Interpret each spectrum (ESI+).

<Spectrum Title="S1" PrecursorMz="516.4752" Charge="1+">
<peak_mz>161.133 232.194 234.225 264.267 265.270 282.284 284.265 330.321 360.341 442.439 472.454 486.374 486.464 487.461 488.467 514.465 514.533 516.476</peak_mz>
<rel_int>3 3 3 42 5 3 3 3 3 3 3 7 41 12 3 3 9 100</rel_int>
<annotation>"C12H17+" "" "" "C18H34N+" "" "" "" "" "" "C31H56N+ loss of C3H6O2" "C32H58NO+ loss of C2H4O" "" "C33H60NO+ loss of CH2O" "" "" "" "" "C34H62NO2+ precursor"</annotation>
</Spectrum>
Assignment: Lipid: Cer 18:1;O2/16:2 (C34H63NO3, [M+H-H2O]+). Double-bond positions are not determined. RT = 647 s

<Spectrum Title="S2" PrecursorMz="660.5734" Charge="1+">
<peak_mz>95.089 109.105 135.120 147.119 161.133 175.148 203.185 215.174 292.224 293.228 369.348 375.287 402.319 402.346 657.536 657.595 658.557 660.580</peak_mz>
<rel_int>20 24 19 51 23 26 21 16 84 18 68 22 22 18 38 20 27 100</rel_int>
<annotation>"" "" "" "" "C12H17+" "C13H19+" "" "" "C18H30NO2+" "" "C27H45+" "" "C29H40N+" "" "" "" "" ""</annotation>
</Spectrum>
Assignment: Precursor ion composition C45H74NO2+; no structure assigned. RT = 663 s

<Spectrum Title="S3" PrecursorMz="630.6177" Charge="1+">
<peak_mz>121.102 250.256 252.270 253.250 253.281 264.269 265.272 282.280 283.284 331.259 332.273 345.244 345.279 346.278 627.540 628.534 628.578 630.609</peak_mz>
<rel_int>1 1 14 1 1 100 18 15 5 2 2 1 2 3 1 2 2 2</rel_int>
<annotation>"" "" "C17H34N+" "" "" "C18H34N+" "" "C18H36NO+" "" "" "" "" "" "" "" "" "" ""</annotation>
</Spectrum>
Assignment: Head-group and chain ions give ceramide: Cer 18:1;O2/24:1, C42H81NO3, [M+H-H2O]+. RT = 690 s

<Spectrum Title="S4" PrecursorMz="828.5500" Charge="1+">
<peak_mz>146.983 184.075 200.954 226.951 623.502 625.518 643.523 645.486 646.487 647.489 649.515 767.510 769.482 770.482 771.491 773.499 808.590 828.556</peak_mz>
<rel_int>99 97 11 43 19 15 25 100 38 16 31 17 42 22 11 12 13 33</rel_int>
<annotation>"" "" "C4H3NaO6P+" "" "" "" "" "" "" "" "" "" "C43H71NaO8P+ loss of C3H9N" "" "C43H73NaO8P+ loss of C3H7N" "" "" "C46H80NNaO8P+ precursor"</annotation>
</Spectrum>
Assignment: Ion formula C46H80NNaO8P+; adduct and structure open. RT = 735 s

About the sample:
Source given for the study: animalia
Instrument: maXis
Preparation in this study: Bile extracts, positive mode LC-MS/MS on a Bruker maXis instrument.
Material: bile
Method: positive mode LC-MS/MS, maXis
Dataset: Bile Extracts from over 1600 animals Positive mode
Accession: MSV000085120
